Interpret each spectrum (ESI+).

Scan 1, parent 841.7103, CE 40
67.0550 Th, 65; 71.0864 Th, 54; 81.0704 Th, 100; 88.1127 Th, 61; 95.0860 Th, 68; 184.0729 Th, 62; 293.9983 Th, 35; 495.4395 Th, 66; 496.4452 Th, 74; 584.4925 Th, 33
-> sphingomyelin; SM 44:2;O2; C49H97N2O6P; [M+H]+. Only the total of carbons and double bonds is known. Elutes at 15.3 min.
Peak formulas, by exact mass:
  67.0550 = C5H7+
  71.0864 = C5H11+
  81.0704 = C6H9+
  88.1127 = C5H14N+
  95.0860 = C7H11+

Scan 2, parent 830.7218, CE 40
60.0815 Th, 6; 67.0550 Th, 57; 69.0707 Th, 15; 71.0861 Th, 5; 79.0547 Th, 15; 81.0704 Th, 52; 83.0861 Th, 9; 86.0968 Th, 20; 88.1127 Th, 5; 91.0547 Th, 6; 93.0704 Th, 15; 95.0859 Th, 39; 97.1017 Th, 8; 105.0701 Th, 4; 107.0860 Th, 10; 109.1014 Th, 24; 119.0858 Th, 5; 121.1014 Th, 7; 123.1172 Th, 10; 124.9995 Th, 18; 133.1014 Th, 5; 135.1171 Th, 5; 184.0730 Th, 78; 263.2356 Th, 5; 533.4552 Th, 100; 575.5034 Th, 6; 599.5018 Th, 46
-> Level 4: C52H96NO6+. Elutes at 15.3 min.
Peak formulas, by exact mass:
  60.0815 = C3H10N+
  67.0550 = C5H7+
  69.0707 = C5H9+
  71.0861 = C5H11+
  79.0547 = C6H7+
  81.0704 = C6H9+
  83.0861 = C6H11+
  86.0968 = C5H12N+
  88.1127 = C5H14N+
  91.0547 = C7H7+
  93.0704 = C7H9+
  95.0859 = C7H11+
  97.1017 = C7H13+
  105.0701 = C8H9+
  107.0860 = C8H11+
  109.1014 = C8H13+
  119.0858 = C9H11+
  121.1014 = C9H13+
  123.1172 = C9H15+
  133.1014 = C10H13+
  135.1171 = C10H15+
  533.4552 = C34H61O4+
  575.5034 = C37H67O4+
  599.5018 = C39H67O4+

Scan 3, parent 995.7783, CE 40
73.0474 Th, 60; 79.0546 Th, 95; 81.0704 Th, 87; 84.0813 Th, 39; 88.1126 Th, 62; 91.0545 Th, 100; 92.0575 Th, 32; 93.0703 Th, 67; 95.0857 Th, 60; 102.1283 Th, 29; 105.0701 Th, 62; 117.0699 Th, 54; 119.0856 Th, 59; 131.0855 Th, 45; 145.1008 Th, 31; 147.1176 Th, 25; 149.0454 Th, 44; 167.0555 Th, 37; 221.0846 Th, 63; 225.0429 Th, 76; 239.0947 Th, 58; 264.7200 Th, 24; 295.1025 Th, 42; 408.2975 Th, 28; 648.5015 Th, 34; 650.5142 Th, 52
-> The ion is C64H103N2O6+. Another ion of the same compound would help confirm this. Confidence 0.98. Elutes at 15.2 min.
Peak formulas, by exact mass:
  79.0546 = C6H7+
  81.0704 = C6H9+
  84.0813 = C5H10N+
  88.1126 = C5H14N+
  91.0545 = C7H7+
  93.0703 = C7H9+
  95.0857 = C7H11+
  102.1283 = C6H16N+
  105.0701 = C8H9+
  117.0699 = C9H9+
  119.0856 = C9H11+
  131.0855 = C10H11+
  145.1008 = C11H13+
  147.1176 = C11H15+
  149.0454 = C5H9O5+
  167.0555 = C5H11O6+
  221.0846 = C15H11NO+•
  225.0429 = C13H7NO3+•
  239.0947 = C15H13NO2+•
  408.2975 = C23H40N2O4+•
  648.5015 = C42H66NO4+
  650.5142 = C42H68NO4+

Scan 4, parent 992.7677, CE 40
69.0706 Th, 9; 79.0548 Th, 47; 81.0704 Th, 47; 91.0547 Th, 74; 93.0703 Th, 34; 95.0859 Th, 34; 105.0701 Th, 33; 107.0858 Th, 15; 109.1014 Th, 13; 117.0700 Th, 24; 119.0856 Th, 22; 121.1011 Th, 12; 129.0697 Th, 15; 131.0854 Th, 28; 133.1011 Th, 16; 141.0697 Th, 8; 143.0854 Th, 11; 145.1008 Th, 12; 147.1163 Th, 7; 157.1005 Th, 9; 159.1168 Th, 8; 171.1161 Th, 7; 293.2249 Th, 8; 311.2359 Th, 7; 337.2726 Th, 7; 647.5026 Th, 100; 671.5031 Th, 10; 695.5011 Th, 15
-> Level 3: TG 62:14 | C65H98O6 | [M+NH4]+. Elutes at 15.1 min.
Peak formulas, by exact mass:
  69.0706 = C5H9+
  79.0548 = C6H7+
  81.0704 = C6H9+
  91.0547 = C7H7+
  93.0703 = C7H9+
  95.0859 = C7H11+
  105.0701 = C8H9+
  107.0858 = C8H11+
  109.1014 = C8H13+
  117.0700 = C9H9+
  119.0856 = C9H11+
  121.1011 = C9H13+
  129.0697 = C10H9+
  131.0854 = C10H11+
  133.1011 = C10H13+
  141.0697 = C11H9+
  143.0854 = C11H11+
  145.1008 = C11H13+
  147.1163 = C11H15+
  159.1168 = C12H15+
  311.2359 = C22H31O+
  337.2726 = C21H37O3+
  647.5026 = C43H67O4+
  671.5031 = C45H67O4+
  695.5011 = C47H67O4+

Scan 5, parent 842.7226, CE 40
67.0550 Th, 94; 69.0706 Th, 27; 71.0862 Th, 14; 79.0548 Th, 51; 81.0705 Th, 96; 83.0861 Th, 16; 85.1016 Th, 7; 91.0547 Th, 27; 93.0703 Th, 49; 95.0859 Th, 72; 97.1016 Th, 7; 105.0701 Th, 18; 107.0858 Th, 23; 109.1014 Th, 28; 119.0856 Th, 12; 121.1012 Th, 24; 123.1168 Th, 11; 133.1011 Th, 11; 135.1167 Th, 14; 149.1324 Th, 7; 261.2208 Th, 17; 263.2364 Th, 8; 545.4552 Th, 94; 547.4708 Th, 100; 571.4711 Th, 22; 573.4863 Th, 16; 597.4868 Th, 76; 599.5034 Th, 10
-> triacylglycerol; TG 50:5; C53H92O6; [M+NH4]+. Only the total of carbons and double bonds is known. Elutes at 15.3 min.
Peak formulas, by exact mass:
  67.0550 = C5H7+
  69.0706 = C5H9+
  71.0862 = C5H11+
  79.0548 = C6H7+
  81.0705 = C6H9+
  83.0861 = C6H11+
  85.1016 = C6H13+
  91.0547 = C7H7+
  93.0703 = C7H9+
  95.0859 = C7H11+
  97.1016 = C7H13+
  105.0701 = C8H9+
  107.0858 = C8H11+
  109.1014 = C8H13+
  119.0856 = C9H11+
  121.1012 = C9H13+
  123.1168 = C9H15+
  133.1011 = C10H13+
  135.1167 = C10H15+
  149.1324 = C11H17+
  261.2208 = C18H29O+
  263.2364 = C18H31O+
  545.4552 = C35H61O4+
  547.4708 = C35H63O4+
  571.4711 = C37H63O4+
  573.4863 = C37H65O4+
  597.4868 = C39H65O4+
  599.5034 = C39H67O4+

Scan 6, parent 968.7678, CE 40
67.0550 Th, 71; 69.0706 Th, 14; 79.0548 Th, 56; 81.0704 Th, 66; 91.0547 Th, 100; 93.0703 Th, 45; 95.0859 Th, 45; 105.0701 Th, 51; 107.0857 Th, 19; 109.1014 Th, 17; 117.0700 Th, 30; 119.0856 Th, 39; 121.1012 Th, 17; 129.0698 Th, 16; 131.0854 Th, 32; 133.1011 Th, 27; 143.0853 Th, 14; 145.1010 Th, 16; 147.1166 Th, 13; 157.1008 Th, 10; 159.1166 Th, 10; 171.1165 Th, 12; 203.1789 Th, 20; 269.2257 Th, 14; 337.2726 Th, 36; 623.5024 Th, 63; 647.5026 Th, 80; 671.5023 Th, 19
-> Lipid: TG 60:12 (C63H98O6, [M+NH4]+). Elutes at 15.3 min.
Peak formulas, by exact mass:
  67.0550 = C5H7+
  69.0706 = C5H9+
  79.0548 = C6H7+
  81.0704 = C6H9+
  91.0547 = C7H7+
  93.0703 = C7H9+
  95.0859 = C7H11+
  105.0701 = C8H9+
  107.0857 = C8H11+
  109.1014 = C8H13+
  117.0700 = C9H9+
  119.0856 = C9H11+
  121.1012 = C9H13+
  129.0698 = C10H9+
  131.0854 = C10H11+
  133.1011 = C10H13+
  143.0853 = C11H11+
  145.1010 = C11H13+
  147.1166 = C11H15+
  157.1008 = C12H13+
  159.1166 = C12H15+
  171.1165 = C13H15+
  203.1789 = C15H23+
  269.2257 = C20H29+
  337.2726 = C21H37O3+
  623.5024 = C41H67O4+
  647.5026 = C43H67O4+
  671.5023 = C45H67O4+

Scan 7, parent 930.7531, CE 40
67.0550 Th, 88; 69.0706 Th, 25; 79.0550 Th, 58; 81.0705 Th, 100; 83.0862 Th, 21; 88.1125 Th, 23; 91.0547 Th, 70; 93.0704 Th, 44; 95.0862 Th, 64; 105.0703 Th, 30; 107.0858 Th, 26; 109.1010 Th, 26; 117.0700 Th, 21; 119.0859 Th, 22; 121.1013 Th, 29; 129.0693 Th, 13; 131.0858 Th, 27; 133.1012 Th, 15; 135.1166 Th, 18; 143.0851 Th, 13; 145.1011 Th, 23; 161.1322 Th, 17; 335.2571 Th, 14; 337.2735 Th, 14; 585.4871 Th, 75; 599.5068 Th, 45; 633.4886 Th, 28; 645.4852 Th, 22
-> The ion is C60H100NO6+. Likely class: Glycerolipids. Confidence 0.95. Elutes at 15.2 min.
Peak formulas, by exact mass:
  67.0550 = C5H7+
  69.0706 = C5H9+
  79.0550 = C6H7+
  81.0705 = C6H9+
  83.0862 = C6H11+
  91.0547 = C7H7+
  93.0704 = C7H9+
  95.0862 = C7H11+
  105.0703 = C8H9+
  107.0858 = C8H11+
  109.1010 = C8H13+
  117.0700 = C9H9+
  119.0859 = C9H11+
  121.1013 = C9H13+
  129.0693 = C10H9+
  131.0858 = C10H11+
  133.1012 = C10H13+
  135.1166 = C10H15+
  143.0851 = C11H11+
  145.1011 = C11H13+
  161.1322 = C12H17+
  335.2571 = C21H35O3+
  337.2735 = C21H37O3+
  585.4871 = C38H65O4+
  599.5068 = C39H67O4+
  633.4886 = C42H65O4+

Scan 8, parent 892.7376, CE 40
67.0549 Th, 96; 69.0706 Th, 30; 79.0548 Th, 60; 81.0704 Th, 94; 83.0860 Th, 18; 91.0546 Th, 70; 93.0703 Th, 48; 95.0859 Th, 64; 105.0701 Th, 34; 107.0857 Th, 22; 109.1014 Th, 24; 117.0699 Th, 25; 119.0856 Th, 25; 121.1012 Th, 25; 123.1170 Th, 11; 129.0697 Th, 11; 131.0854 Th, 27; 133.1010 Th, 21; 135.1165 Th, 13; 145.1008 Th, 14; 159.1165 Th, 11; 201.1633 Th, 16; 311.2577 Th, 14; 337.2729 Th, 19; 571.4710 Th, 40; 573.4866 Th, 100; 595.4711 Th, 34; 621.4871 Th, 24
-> [M+NH4]+ of TG 54:8, C57H94O6 (rule-based lipid annotation). Sum composition; the individual chains are not resolved. Elutes at 15.2 min.
Peak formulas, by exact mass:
  67.0549 = C5H7+
  69.0706 = C5H9+
  79.0548 = C6H7+
  81.0704 = C6H9+
  83.0860 = C6H11+
  91.0546 = C7H7+
  93.0703 = C7H9+
  95.0859 = C7H11+
  105.0701 = C8H9+
  107.0857 = C8H11+
  109.1014 = C8H13+
  117.0699 = C9H9+
  119.0856 = C9H11+
  121.1012 = C9H13+
  123.1170 = C9H15+
  129.0697 = C10H9+
  131.0854 = C10H11+
  133.1010 = C10H13+
  135.1165 = C10H15+
  145.1008 = C11H13+
  159.1165 = C12H15+
  201.1633 = C15H21+
  311.2577 = C19H35O3+
  337.2729 = C21H37O3+
  571.4710 = C37H63O4+
  573.4866 = C37H65O4+
  595.4711 = C39H63O4+
  621.4871 = C41H65O4+

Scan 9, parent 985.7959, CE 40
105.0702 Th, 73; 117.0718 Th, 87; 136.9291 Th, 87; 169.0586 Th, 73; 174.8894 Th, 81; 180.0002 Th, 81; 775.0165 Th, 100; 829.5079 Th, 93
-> Unknown. Elutes at 15.4 min.

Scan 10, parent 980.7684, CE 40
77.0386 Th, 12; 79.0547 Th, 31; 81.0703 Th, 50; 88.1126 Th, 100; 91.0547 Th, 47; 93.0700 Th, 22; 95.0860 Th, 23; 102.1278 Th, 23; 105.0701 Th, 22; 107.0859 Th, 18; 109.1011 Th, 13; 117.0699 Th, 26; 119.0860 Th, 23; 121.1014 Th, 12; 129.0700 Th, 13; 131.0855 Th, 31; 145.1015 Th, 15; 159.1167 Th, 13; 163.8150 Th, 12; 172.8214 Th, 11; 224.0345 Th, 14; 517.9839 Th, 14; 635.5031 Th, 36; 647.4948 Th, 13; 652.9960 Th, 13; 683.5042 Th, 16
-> The ion is C64H102NO6+. Likely class: Glycerolipids. Confidence 1.00. Elutes at 15.1 min.
Peak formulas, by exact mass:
  77.0386 = C6H5+
  79.0547 = C6H7+
  81.0703 = C6H9+
  91.0547 = C7H7+
  93.0700 = C7H9+
  95.0860 = C7H11+
  105.0701 = C8H9+
  107.0859 = C8H11+
  109.1011 = C8H13+
  117.0699 = C9H9+
  119.0860 = C9H11+
  121.1014 = C9H13+
  129.0700 = C10H9+
  131.0855 = C10H11+
  145.1015 = C11H13+
  159.1167 = C12H15+
  635.5031 = C42H67O4+
  647.4948 = C42H65NO4+•
  683.5042 = C46H67O4+

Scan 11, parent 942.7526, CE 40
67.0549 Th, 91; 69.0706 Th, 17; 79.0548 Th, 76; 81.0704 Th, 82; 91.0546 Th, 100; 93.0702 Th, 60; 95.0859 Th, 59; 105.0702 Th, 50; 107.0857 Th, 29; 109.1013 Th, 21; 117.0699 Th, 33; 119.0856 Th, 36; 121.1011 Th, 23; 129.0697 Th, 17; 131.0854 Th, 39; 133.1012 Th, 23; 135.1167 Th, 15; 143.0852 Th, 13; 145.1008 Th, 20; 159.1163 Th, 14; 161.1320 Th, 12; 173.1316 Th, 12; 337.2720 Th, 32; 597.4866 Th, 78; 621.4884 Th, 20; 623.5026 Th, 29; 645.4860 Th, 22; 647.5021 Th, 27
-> triacylglycerol; TG 58:11; C61H96O6; [M+NH4]+. Elutes at 15.1 min.
Peak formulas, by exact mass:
  67.0549 = C5H7+
  69.0706 = C5H9+
  79.0548 = C6H7+
  81.0704 = C6H9+
  91.0546 = C7H7+
  93.0702 = C7H9+
  95.0859 = C7H11+
  105.0702 = C8H9+
  107.0857 = C8H11+
  109.1013 = C8H13+
  117.0699 = C9H9+
  119.0856 = C9H11+
  121.1011 = C9H13+
  129.0697 = C10H9+
  131.0854 = C10H11+
  133.1012 = C10H13+
  135.1167 = C10H15+
  143.0852 = C11H11+
  145.1008 = C11H13+
  159.1163 = C12H15+
  161.1320 = C12H17+
  597.4866 = C39H65O4+
  621.4884 = C41H65O4+
  623.5026 = C41H67O4+
  645.4860 = C43H65O4+
  647.5021 = C43H67O4+

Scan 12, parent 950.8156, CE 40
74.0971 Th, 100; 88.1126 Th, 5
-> The ion is C61H108NO6+. Likely class: Glycerolipids. Confidence 0.96. Elutes at 15.3 min.

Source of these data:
Source: Mus musculus
Mass spectrometer: Thermo Q Exactive Plus Orbitrap
Study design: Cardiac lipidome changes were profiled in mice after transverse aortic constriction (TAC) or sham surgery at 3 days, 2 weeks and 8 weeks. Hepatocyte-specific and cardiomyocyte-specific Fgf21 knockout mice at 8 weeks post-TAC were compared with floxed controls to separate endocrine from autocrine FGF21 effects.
Treatment: transverse aortic constriction
Method: positive ion mode, reversed phase C18
Genotype: Fgf21 floxed control (wild type)
Time: 2 weeks post-surgery
Material: heart
Data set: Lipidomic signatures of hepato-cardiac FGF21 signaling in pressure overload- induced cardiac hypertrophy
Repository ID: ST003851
